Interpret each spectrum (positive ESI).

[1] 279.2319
95.0861 100 C7H11+
81.0705 87 C6H9+
109.1016 73 C8H13+
279.2318 73 C18H31O2+ precursor
219.0570 72
261.1852 69
149.0234 63
121.1014 63
107.0859 57 C8H11+
93.0704 50 C7H9+
135.1168 42 C10H15+
133.1013 38
123.1171 36 C9H15+
119.0859 35 C9H11+
147.1168 35 C11H15+
123.0807 33
261.1490 33
145.1013 31 C11H13+
105.0703 30 C8H9+
109.0654 30 C7H9O+
161.1325 29 C12H17+
159.1169 29
Annotation: Composition C18H31O2+; not identified further. Confidence 1.00. tR 9.4 min.

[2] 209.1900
209.1898 100 C14H25O+ precursor
95.0860 68 C7H11+
135.1169 59 C10H15+ (C4H10O lost)
107.0859 58 C8H11+
121.1014 50
153.1274 49 C10H17O+ (C4H8 lost)
109.1016 45 C8H13+
93.0704 43 C7H9+
125.0963 39 C8H13O+ (C6H12 lost)
149.1326 37 C11H17+ (C3H8O lost)
191.1432 34
81.0705 34 C6H9+
149.0962 33
191.1068 27
163.1118 26
111.0808 25 C7H11O+ (C7H14 lost)
83.0862 24 C6H11+
97.0652 24 C6H9O+
135.0806 22
109.0651 22 C7H9O+
163.1482 21 C12H19+ (C2H6O lost)
125.0599 21
Annotation: Composition C14H25O+; not identified further. Confidence 1.00. tR 9.4 min.

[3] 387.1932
331.1307 100 C17H24KO4+ (C4H8 lost)
175.0156 65 C8H8KO2+
105.0703 21 C8H9+
83.0498 15 C5H7O+
275.0680 15 C13H16KO4+
231.0782 9 C12H16KO2+
387.1881 9
119.0495 6 C8H7O+
101.0602 5 C5H9O2+
95.0861 5 C7H11+
227.0469 5 C12H12KO2+
93.0705 4 C7H9+
81.0706 4 C6H9+
107.0859 4
109.1016 4
95.0497 3
123.0807 3
147.1169 3
Annotation: Composition C21H32KO4+; not identified further. Another ion of the same compound would help confirm this. Confidence 0.91. tR 9.6 min.

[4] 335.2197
335.2192 100 C18H32NaO4+ precursor
317.2101 14 C18H30NaO3+ (H2O lost)
95.0861 13 C7H11+
109.1017 11 C8H13+
107.0860 10 C8H11+
81.0705 9 C6H9+
93.0705 7 C7H9+
121.1015 7
119.0859 7 C9H11+
123.0808 7
109.0652 6 C7H9O+
123.1171 6 C9H15+
135.1169 6 C10H15+
133.1013 5
97.0654 5 C6H9O+
159.1168 5 C12H15+
161.1327 5 C12H17+
247.2025 5
137.0963 5
149.0962 4
237.1853 4 C15H25O2+ (C3H7NaO2 lost)
299.2010 4
Annotation: Composition C18H32NaO4+; not identified further. Another ion of the same compound would help confirm this. Confidence 0.98. tR 9.6 min.

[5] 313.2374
109.1016 100 C8H13+
95.0861 68 C7H11+
81.0705 53 C6H9+
121.1015 45
277.2175 45 C18H29O2+ (2 H2O lost)
135.1169 43 C10H15+
123.1171 41 C9H15+
107.0859 41 C8H11+
93.0704 31 C7H9+
83.0861 29 C6H11+
295.2265 29
149.1325 25 C11H17+
231.2109 25 C17H27+ (CH6O4 lost)
133.1013 23
97.0653 22 C6H9O+
125.0963 22 C8H13O+
85.0653 21 C5H9O+
119.0858 20 C9H11+
97.1016 19 C7H13+
147.1170 19 C11H15+
123.0808 19
99.0809 17 C6H11O+
Annotation: Composition C18H33O4+; not identified further. Confidence 1.00. tR 9.6 min.

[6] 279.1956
279.1953 100 C17H27O3+ precursor
95.0860 72 C7H11+
219.0568 62
81.0705 59 C6H9+
261.1856 56 C17H25O2+ (H2O lost)
109.1016 51 C8H13+
107.0860 46 C8H11+
121.1015 45
93.0704 42 C7H9+
123.1170 31 C9H15+
133.1012 30
135.1170 27 C10H15+
119.0857 26 C9H11+
261.1493 25
159.1170 25 C12H15+
123.0808 24
137.0962 24
219.1378 23 C14H19O2+ (C3H8O lost)
145.1013 23 C11H13+
109.0651 23 C7H9O+
147.1169 23 C11H15+
161.1328 22 C12H17+
Annotation: Composition C17H27O3+; not identified further. Confidence 0.99. tR 9.6 min.

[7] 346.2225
189.1638 100 C14H21+
207.1744 84 C14H23O+
95.0860 48 C7H11+
165.1638 39 C12H21+
109.1015 35 C8H13+
123.0807 35
133.1013 34
147.1168 33 C11H15+
81.0705 32 C6H9+
137.0962 30
141.0910 29 C8H13O2+
119.0858 22 C9H11+
97.1016 21 C7H13+
151.1118 20 C10H15O+
163.1481 20 C12H19+
123.1170 18 C9H15+
107.0859 18 C8H11+
149.1326 18 C11H17+
83.0861 17 C6H11+
121.1014 15
93.0704 14 C7H9+
135.1168 14 C10H15+
Annotation: C17H32NO6+; most likely C17H28O6 as [M+NH4]+. No structure assigned. Confidence 0.97. tR 9.8 min.

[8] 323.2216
137.0598 100 C8H9O2+
305.2111 65 C19H29O3+ (H2O lost)
323.2216 56 C19H31O4+ precursor
95.0861 34 C7H11+
81.0705 32 C6H9+
109.1016 31 C8H13+
121.1014 31
107.0860 23 C8H11+
193.0132 21
277.2177 19 C18H29O2+ (CH2O2 lost)
133.1013 19
93.0704 18 C7H9+
259.2070 18 C18H27O+ (CH2O2 + H2O lost)
111.0444 18 C6H7O2+
149.1327 17 C11H17+
113.0601 17
287.2019 17 C19H27O2+ (2 H2O lost)
147.1169 16 C11H15+
119.0858 16 C9H11+
135.1170 16 C10H15+
175.1120 15 C12H15O+
177.1274 15 C12H17O+
Annotation: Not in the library, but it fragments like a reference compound (CC1=C(CCC(C)CC(=O)O)C2(C)CCCC(C)(C)C2C(=O)C1) offset by +1.9793 = +O -CH2. Likely C19H30O4, observed as [M+H]+. The formula is firmer than the structure. tR 9.8 min.

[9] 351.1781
351.1779 100 C17H28NaO6+ precursor
307.1883 42 C16H28NaO4+ (CO2 lost)
247.1668 18 C14H24NaO2+
95.0861 13 C7H11+
81.0705 11 C6H9+
109.1016 10 C8H13+
123.0807 9
107.0859 8 C8H11+
121.1016 8
93.0705 8 C7H9+
291.1940 7
109.0653 7 C7H9O+
333.2432 7
133.1012 7
135.1169 7 C10H15+
333.2058 6
137.0963 6
119.0860 6 C9H11+
149.0962 6
111.0809 5 C7H11O+
265.1779 5 C14H26NaO3+ (C3H2O3 lost)
123.1170 5 C9H15+
Annotation: C17H28NaO6+; most likely C17H28O6 as [M+Na]+. No structure assigned. Confidence 0.99. tR 9.8 min.

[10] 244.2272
227.2006 100 C14H27O2+ (NH3 lost)
244.2272 85 C14H30NO2+ precursor
95.0860 47 C7H11+
226.2161 34
109.1016 28 C8H13+
85.1017 20 C6H13+
81.0705 18 C6H9+
83.0862 14 C6H11+
226.1812 13
123.1170 9 C9H15+
183.1742 8 C12H23O+ (C2H7NO lost)
97.1017 7 C7H13+
190.1679 7
93.0703 6 C7H9+
97.0652 6 C6H9O+
191.1797 6 C14H23+ (2 H2O + NH3 lost)
121.1013 5
125.0964 4 C8H13O+
110.1045 4
111.0806 4 C7H11O+
96.0892 4
209.1178 4
Annotation: Composition C14H30NO2+; not identified further. Likely class: Organonitrogen compounds. Confidence 1.00. tR 9.8 min.

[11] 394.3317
394.3320 100 C24H44NO3+ precursor
174.1490 26 C9H20NO2+
98.0969 19 C6H12N+
376.3214 19 C24H42NO2+ (H2O lost)
156.1384 12 C9H18NO+
116.1074 8 C6H14NO+
95.0861 5 C7H11+
81.0705 5 C6H9+
109.1016 4 C8H13+
121.1015 4
93.0706 3 C7H9+
107.0859 3 C8H11+
114.0919 3 C6H12NO+
85.0653 3 C5H9O+
123.0808 3
135.1171 3 C10H15+
137.0959 2
109.0653 2 C7H9O+
97.0655 2 C6H9O+
261.2218 2 C18H29O+
95.0495 2 C6H7O+
127.0756 2 C7H11O2+
Annotation: C24H44NO3+; most likely C24H43NO3 as [M+H]+. No structure assigned. Confidence 0.86. tR 9.9 min.

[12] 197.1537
197.1536 100 C12H21O2+ precursor
141.0911 60 C8H13O2+ (C4H8 lost)
127.0756 57 C7H11O2+ (C5H10 lost)
95.0860 53 C7H11+
113.0601 49 C6H9O2+ (C6H12 lost)
81.0705 37 C6H9+
109.1015 33 C8H13+ (C4H8O2 lost)
179.1068 31
99.0445 26 C5H7O2+ (C7H14 lost)
123.0807 25
137.0962 24
161.1325 23 C12H17+ (2 H2O lost)
133.1013 21
151.1117 20 C10H15O+ (C2H6O lost)
107.0860 19 C8H11+ (C4H10O2 lost)
109.0652 18 C7H9O+ (C5H12O lost)
179.1429 17 C12H19O+ (H2O lost)
121.1015 17
93.0704 17 C7H9+
119.0859 16 C9H11+ (C3H10O2 lost)
137.1326 15 C10H17+ (C2H4O2 lost)
135.1169 14 C10H15+ (C2H6O2 lost)
Annotation: Composition C12H21O2+; not identified further. Confidence 1.00. tR 9.9 min.

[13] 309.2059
95.0860 100 C7H11+
109.1016 92 C8H13+
123.0807 87
309.2054 86 C18H29O4+ precursor
81.0705 86 C6H9+
121.1014 80
291.1960 74 C18H27O3+ (H2O lost)
107.0859 72 C8H11+
291.2322 62
93.0705 50 C7H9+
123.1171 48 C9H15+
135.1170 46 C10H15+
133.1013 45
119.0858 44 C9H11+
139.1119 43 C9H15O+
147.1169 39 C11H15+
273.1853 39 C18H25O2+ (2 H2O lost)
111.0808 37 C7H11O+
109.0651 37 C7H9O+
137.0963 36
83.0862 35 C6H11+
163.1120 33 C11H15O+
Annotation: Composition C18H29O4+; not identified further. Confidence 0.98. tR 9.9 min.

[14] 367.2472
123.0807 100
367.2465 93 C21H35O5+ precursor
127.0757 31
109.1016 28 C8H13+
331.2274 27 C21H31O3+ (2 H2O lost)
95.0860 23 C7H11+
107.0860 22 C8H11+
349.2374 22
291.1953 21
109.0652 20 C7H9O+
121.1015 19
111.0808 19 C7H11O+
81.0706 18 C6H9+
105.0703 18 C8H9+
207.1380 15 C13H19O2+
137.0962 15
163.1121 15 C11H15O+
119.0859 14 C9H11+
145.1013 14 C11H13+
147.1171 14 C11H15+
93.0704 14 C7H9+
133.1014 14
Annotation: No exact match. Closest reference: FA 18:2;O3 ([M+H-H2O]+ 311.2217), shifted by +56.0262 (+C3H4O). That gives C21H35O5+. The formula is firmer than the structure. tR 9.9 min.

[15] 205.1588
205.1589 100 C14H21O+ precursor
149.0962 11
163.1118 11 C11H15O+ (C3H6 lost)
145.1013 10 C11H13+ (C3H8O lost)
162.1040 9 C11H14O+•
159.1170 7 C12H15+ (C2H6O lost)
107.0859 6 C8H11+ (C6H10O lost)
135.1169 6 C10H15+ (C4H6O lost)
121.1015 6
105.0704 6 C8H9+
131.0858 5 C10H11+ (C4H10O lost)
187.1481 5 C14H19+ (H2O lost)
187.1119 5
93.0704 5 C7H9+
135.0807 5
95.0861 5 C7H11+
83.0497 5 C5H7O+
147.1168 4 C11H15+ (C3H6O lost)
149.0601 4
113.9641 4
119.0859 4 C9H11+ (C5H10O lost)
91.0548 4 C7H7+
Annotation: Composition C14H21O+; not identified further. Confidence 1.00. tR 9.9 min.

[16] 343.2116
195.1017 100 C11H15O3+
237.1122 98
227.1278 47 C12H19O4+
209.1173 39 C12H17O3+
149.0962 27
177.0912 26 C11H13O2+
211.1330 16 C12H19O3+
121.1015 13
269.1383 13 C14H21O5+ (C4H10O lost)
167.1068 10 C10H15O2+
83.0498 10 C5H7O+
181.1224 10 C11H17O2+
255.1226 10 C13H19O5+ (C5H12O lost)
155.0705 10 C8H11O3+
135.0806 7
267.1955 7 C16H27O3+ (C2H4O3 lost)
107.0859 7 C8H11+
199.1327 6 C11H19O3+
95.0860 6 C7H11+
133.1014 6
81.0705 5 C6H9+
109.1016 5 C8H13+
Annotation: C18H31O6+; most likely C18H30O6 as [M+H]+. No structure assigned. Confidence 0.92. tR 10.0 min.

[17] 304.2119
83.0862 100 C6H11+
99.0810 33 C6H11O+
101.0966 14 C6H13O+
171.1017 10 C9H15O3+
161.1173 8 C8H17O3+
Annotation: Composition C15H30NO5+; not identified further. Confidence 0.99. tR 10.1 min.

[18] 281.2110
95.0860 100 C7H11+
109.1015 93 C8H13+
81.0705 73 C6H9+
263.2018 65 C17H27O2+ (H2O lost)
121.1015 50
123.1170 47 C9H15+
107.0860 47 C8H11+
281.2121 41 C17H29O3+ precursor
93.0704 40 C7H9+
119.0858 40 C9H11+
133.1013 39
147.1169 35 C11H15+
135.1170 34 C10H15+
111.0807 34 C7H11O+
83.0862 32 C6H11+
105.0703 29 C8H9+
85.0655 28 C5H9O+
123.0808 26
149.1326 26 C11H17+
137.0962 25
161.1327 25 C12H17+
151.1120 22 C10H15O+
Annotation: Composition C17H29O3+; not identified further. Confidence 1.00. tR 10.2 min.

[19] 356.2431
275.1641 100 C17H23O3+ (C2H11NO2 lost)
293.2110 92
229.1586 62 C16H21O+
293.1750 61 C17H25O4+ (C2H9NO lost)
247.1692 40 C16H23O2+
149.0961 40
339.2165 34
257.1534 27
201.1637 23
191.1066 21 C12H15O2+
311.1854 18 C17H27O5+ (C2H7N lost)
219.1015 13
215.1430 11
107.0859 10 C8H11+
233.1172 8
187.1480 7 C14H19+
165.0910 7 C10H13O2+
231.1743 7 C16H23O+
199.1481 6
161.1325 6 C12H17+
189.1274 6 C13H17O+
159.1168 5 C12H15+
Annotation: C19H34NO5+; most likely C19H30O5 as [M+NH4]+. No structure assigned. Confidence 0.97. tR 10.2 min.

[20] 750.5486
227.1754 100 C12H23N2O2+
86.0970 92 C5H12N+
199.1805 67 C11H23N2O+
298.2125 53
185.1286 37 C9H17N2O2+
253.1910 35 C14H25N2O2+
295.2380 35
637.4645 33
267.2431 32 C16H31N2O+
411.2966 32 C19H37N7O3+•
340.2594 32 C16H32N6O2+•
524.3808 29 C27H50N5O5+
366.2752 25
479.3596 22
154.1590 19 C10H20N+
157.1336 18 C8H17N2O+
750.5499 16 C39H72N7O7+ precursor
408.3227 15 C23H42N3O3+
383.3022 15 C20H39N4O3+
225.1963 15 C13H25N2O+
592.4435 14 C32H58N5O5+
453.3437 10
Annotation: C39H72N7O7+; most likely C39H71N7O7 as [M+H]+. No structure assigned. Likely class: Carboxylic acids and derivatives. Confidence 0.99. tR 10.2 min.
Structure candidates for C39H71N7O7 [M+H]+, most likely first: CC(C)CC1NC(=O)C(C)NC(=O)C(CC(C)C)NC(=O)C(CC(C)C)NC(=O)C(CC(C)C)NC(=O)C(CC(C)C)NC(=O)C(CC(C)C)NC1=O (in silico) (0.13) | none of these (0.87)

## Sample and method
Source given for the study: Lingulodinium
Instrument: Q Exactive
Study design: Environmental metabolomics of seawater dissolved organic matter and sea spray aerosol collected during a spring dinoflagellate red tide at a coastal pier. Samples were taken on successive days to follow changes over the bloom.
Method: positive mode
Setting: coastal pier, red tide bloom
Material: sea spray aerosol (PPL extracted)
Data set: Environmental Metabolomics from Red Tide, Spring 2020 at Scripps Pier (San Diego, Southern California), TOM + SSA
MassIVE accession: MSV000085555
